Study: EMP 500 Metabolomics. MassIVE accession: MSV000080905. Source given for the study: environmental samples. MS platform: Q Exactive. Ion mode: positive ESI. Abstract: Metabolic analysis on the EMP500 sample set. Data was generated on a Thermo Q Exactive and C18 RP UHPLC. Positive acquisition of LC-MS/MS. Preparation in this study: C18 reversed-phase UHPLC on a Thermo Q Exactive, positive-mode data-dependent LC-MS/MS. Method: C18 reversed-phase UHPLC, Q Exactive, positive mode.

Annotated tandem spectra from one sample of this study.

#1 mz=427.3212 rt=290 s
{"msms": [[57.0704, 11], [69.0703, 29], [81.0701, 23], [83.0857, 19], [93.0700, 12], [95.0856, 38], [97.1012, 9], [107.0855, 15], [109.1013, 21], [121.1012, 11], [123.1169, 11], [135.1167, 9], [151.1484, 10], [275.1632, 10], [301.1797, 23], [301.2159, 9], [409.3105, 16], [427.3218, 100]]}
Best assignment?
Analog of Ergosterol peroxide (CC(C)C(C)C=CC(C)C1CCC2C1(C)CCC1C23C=CC2(CC(O)CCC12C)OO3); mass difference -2.0157, -H2. That gives C28H42O3 ([M+H]+). The formula is firmer than the structure.

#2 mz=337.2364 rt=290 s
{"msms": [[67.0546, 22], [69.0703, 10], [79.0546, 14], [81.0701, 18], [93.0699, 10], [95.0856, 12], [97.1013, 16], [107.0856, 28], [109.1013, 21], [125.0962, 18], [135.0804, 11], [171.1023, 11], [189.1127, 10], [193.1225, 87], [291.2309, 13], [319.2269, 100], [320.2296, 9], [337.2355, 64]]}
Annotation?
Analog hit: FA 18:2;O3 | [M+H-2H2O]+ | delta +44.0262 | +C2H4O. That gives C20H33O4+. The link is tentative.

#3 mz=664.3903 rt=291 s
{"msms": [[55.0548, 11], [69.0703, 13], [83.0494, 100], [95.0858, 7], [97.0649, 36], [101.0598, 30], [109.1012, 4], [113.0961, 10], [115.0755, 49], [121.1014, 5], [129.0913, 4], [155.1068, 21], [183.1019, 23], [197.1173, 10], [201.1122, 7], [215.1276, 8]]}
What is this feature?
C32H58NO13+; most likely C32H54O13 as [M+NH4]+. No structure assigned.

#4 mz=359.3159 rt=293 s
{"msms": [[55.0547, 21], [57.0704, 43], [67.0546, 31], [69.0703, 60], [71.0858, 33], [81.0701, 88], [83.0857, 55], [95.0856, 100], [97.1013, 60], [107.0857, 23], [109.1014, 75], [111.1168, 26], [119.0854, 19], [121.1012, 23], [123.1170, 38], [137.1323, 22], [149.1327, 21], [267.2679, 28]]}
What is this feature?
C21H43O4+; most likely C21H42O4 as [M+H]+. No structure assigned. Likely class: Fatty Acyls.

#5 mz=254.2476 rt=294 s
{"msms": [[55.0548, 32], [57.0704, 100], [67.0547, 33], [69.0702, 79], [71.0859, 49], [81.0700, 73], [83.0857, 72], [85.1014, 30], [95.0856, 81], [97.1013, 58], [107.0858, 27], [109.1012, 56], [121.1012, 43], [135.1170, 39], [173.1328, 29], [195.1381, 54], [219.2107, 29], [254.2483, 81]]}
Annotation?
The ion is C16H32NO+.

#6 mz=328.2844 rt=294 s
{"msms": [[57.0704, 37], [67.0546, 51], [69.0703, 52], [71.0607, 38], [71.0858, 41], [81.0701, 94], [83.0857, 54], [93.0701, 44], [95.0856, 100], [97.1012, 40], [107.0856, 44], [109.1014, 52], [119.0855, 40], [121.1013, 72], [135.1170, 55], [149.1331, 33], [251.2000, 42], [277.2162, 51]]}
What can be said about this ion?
The ion is C19H38NO3+.

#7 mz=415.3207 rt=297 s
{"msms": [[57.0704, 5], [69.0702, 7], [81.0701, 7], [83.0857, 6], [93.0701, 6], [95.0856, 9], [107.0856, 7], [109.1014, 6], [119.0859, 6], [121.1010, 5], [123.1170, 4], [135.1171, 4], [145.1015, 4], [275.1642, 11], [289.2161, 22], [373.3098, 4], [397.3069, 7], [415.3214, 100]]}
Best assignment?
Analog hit: Colestolone | CC(C)CCCC(C)C1CC(=O)C2=C3CCC4CC(O)CCC4(C)C3CCC21C | [M+H]+ | delta +13.9793 | +O -H2. So [M+H]+ of C27H42O3. The link is tentative.

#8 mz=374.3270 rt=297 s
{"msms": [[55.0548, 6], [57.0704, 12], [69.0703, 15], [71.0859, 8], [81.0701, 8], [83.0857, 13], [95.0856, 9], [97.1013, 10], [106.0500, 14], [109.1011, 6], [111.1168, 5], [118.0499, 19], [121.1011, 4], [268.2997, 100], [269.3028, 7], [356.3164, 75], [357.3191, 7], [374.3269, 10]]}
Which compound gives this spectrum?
C21H44NO4+; most likely C21H43NO4 as [M+H]+. No structure assigned.

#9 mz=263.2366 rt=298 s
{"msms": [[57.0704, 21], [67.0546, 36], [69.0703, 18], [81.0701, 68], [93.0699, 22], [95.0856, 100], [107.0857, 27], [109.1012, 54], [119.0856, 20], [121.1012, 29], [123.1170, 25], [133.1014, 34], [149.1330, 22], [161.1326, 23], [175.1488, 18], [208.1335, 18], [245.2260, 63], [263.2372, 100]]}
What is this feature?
The ion is C18H31O+. Likely class: Fatty Acyls.

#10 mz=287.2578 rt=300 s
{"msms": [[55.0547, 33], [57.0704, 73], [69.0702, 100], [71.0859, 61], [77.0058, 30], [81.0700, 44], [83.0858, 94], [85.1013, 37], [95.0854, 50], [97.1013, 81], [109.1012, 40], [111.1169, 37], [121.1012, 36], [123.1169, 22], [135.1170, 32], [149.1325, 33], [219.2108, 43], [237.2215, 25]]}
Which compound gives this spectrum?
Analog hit: Methyl 12-hydroxyoctadecanoate | CCCCCCC(O)CCCCCCCCCCC(=O)OC | [M+H]+ | delta -28.0313 | -C2H4. Ion C17H35O3+, neutral C17H34O3. Most simply C2H4 fewer (chain two carbons shorter), position undetermined. The formula is firmer than the structure.

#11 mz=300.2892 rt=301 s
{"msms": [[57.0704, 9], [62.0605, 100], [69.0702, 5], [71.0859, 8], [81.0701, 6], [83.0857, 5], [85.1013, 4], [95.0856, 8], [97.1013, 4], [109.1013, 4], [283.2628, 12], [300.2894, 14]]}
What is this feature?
C18H37NO2, seen as [M+H]+. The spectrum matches Palmitoylethanolamide, C(CCCCCCCCC)CCCCCC(=O)NCCO (MSI level 2). Chain isomers are possible. Class: Organic acids and derivatives / Carboximidic acids and derivatives.

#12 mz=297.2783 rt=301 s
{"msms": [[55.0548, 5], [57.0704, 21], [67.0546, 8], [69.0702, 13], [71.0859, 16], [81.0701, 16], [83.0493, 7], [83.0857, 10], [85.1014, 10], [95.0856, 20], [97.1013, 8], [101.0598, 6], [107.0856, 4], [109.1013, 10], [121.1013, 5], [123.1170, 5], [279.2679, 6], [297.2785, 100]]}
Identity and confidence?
Level 3: related to FA 22:1, with -C3H6 (-42.0470 Da). So [M+H]+ of C19H36O2. Suggests C3H6 fewer (shorter chain). Treat the relationship as a lead only.

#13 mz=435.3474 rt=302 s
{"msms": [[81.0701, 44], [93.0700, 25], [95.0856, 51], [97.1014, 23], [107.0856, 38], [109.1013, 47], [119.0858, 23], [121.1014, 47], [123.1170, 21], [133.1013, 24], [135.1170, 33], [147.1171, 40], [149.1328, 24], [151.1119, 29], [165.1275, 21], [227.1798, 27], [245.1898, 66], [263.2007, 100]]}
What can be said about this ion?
The ion is C27H47O4+.

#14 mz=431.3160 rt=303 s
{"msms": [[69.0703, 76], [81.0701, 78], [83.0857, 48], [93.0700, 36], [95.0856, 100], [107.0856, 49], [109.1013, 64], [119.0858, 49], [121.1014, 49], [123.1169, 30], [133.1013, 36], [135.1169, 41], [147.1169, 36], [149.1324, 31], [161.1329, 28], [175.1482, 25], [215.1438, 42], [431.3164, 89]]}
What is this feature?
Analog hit: Ergosterol peroxide | CC(C)C(C)C=CC(C)C1CCC2C1(C)CCC1C23C=CC2(CC(O)CCC12C)OO3 | [M+H]+ | delta +1.9793 | +O -CH2. Ion C27H43O4+, neutral C27H42O4. Treat the relationship as a lead only.

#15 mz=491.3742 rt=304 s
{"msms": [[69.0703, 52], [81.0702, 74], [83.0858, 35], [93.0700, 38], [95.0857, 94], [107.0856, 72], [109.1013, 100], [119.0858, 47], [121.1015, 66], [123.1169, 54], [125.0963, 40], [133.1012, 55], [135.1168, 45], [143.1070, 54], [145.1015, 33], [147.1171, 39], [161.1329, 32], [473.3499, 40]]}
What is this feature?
The ion is C30H51O5+.

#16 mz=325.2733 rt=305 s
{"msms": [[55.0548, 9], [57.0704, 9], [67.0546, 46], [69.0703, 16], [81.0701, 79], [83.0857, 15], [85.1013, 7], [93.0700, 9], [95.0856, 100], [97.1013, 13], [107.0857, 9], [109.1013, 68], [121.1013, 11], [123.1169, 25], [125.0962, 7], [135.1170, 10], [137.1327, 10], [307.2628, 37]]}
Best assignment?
The ion is C20H37O3+.

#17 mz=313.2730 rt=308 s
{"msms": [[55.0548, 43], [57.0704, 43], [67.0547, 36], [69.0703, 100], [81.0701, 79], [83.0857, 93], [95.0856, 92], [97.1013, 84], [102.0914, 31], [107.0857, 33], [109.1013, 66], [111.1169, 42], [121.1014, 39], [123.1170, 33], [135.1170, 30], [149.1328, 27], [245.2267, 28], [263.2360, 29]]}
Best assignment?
The ion is C19H37O3+. Likely class: Fatty Acyls.
Candidates for C19H36O3 [M+H]+, with the chance of each: CCCCCCCCC1OC1CCCCCCCC(=O)OC 11% | something else 89%

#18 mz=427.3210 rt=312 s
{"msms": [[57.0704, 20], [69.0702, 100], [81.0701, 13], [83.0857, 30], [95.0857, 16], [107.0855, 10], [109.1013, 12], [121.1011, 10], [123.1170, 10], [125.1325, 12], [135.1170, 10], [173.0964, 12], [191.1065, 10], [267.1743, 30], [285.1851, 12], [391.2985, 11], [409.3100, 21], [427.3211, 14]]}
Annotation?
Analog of Ergosterol peroxide (CC(C)C(C)C=CC(C)C1CCC2C1(C)CCC1C23C=CC2(CC(O)CCC12C)OO3); mass difference -2.0157, -H2. Likely C28H42O3, observed as [M+H]+. The formula is firmer than the structure.

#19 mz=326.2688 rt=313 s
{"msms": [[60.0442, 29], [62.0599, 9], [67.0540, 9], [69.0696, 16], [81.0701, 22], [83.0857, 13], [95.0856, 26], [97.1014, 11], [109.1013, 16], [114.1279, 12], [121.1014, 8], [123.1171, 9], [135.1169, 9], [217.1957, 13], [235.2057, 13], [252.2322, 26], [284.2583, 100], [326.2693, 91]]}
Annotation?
The ion is C19H36NO3+.

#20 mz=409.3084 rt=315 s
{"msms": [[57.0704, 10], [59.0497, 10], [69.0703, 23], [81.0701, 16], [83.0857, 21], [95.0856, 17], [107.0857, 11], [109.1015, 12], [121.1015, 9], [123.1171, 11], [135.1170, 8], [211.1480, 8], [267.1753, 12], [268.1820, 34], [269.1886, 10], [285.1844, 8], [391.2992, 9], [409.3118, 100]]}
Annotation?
The ion is C28H41O2+. Likely class: Steroids and steroid derivatives.

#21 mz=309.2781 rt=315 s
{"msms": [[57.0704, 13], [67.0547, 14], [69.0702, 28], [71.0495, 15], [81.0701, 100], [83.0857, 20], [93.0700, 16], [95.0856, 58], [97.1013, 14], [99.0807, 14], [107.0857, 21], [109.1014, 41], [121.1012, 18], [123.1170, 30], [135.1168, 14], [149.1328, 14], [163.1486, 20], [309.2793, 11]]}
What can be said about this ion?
The ion is C20H37O2+. Likely class: Fatty Acyls.

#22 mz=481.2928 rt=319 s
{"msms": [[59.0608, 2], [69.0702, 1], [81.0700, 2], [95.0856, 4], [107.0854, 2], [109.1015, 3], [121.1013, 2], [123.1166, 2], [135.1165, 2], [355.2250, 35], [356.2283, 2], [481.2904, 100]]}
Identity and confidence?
C28H42NaO5+; most likely C28H42O5 as [M+Na]+. No structure assigned.

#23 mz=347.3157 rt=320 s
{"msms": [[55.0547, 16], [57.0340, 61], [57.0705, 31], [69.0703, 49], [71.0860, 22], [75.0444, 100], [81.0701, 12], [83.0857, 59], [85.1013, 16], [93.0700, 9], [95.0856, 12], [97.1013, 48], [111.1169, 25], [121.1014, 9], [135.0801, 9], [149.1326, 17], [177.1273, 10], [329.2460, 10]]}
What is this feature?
C20H43O4+; most likely C20H42O4 as [M+H]+. No structure assigned.
Candidates for C20H42O4 [M+H]+, with the chance of each: 3-(2-hydroxyheptadecoxy)propane-1,2-diol, CCCCCCCCCCCCCCCC(O)COCC(O)CO 5% | 1-O-(2R-methoxy-hexadecyl)-glycerol, CCCCCCCCCCCCCCC(COCC(O)CO)OC 5% | something else 90%

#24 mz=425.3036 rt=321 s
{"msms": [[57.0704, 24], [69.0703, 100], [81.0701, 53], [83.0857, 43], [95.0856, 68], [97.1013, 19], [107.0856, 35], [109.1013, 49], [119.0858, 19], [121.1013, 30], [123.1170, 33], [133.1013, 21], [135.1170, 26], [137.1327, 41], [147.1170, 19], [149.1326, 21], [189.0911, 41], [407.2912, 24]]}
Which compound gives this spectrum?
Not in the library, but it fragments like Ergosterol peroxide (CC(C)C(C)C=CC(C)C1CCC2C1(C)CCC1C23C=CC2(CC(O)CCC12C)OO3) offset by -4.0313 = -H4. That gives C28H40O3 ([M+H]+). The formula is firmer than the structure.

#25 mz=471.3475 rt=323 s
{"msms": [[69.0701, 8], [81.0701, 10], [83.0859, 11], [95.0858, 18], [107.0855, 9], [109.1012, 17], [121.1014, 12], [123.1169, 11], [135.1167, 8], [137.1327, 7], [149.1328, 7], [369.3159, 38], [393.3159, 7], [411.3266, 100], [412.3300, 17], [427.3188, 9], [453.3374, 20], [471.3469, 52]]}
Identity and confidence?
The ion is C30H47O4+.

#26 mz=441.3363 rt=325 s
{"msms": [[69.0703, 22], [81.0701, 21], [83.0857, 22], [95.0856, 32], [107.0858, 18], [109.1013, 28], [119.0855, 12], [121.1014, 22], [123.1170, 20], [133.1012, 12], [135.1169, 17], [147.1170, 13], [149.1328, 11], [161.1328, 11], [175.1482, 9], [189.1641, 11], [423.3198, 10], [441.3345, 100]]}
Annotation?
The ion is C29H45O3+.

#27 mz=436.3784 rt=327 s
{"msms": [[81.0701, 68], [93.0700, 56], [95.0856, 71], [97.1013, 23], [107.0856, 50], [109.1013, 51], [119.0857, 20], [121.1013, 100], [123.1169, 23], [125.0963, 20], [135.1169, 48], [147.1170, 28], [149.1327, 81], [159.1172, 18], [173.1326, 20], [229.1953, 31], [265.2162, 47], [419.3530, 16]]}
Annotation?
The ion is C27H50NO3+.

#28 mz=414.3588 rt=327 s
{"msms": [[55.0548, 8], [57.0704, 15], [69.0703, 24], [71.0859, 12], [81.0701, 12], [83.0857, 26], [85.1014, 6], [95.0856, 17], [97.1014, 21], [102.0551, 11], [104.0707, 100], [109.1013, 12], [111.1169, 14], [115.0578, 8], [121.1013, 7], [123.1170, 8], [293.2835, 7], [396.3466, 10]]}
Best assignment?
The ion is C24H48NO4+. Likely class: Carboxylic acids and derivatives.

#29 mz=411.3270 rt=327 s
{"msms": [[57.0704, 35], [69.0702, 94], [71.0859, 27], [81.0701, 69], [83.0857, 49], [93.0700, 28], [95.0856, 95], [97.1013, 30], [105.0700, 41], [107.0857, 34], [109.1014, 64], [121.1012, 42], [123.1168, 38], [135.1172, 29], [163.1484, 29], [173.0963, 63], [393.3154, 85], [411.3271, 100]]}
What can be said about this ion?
The ion is C28H43O2+.
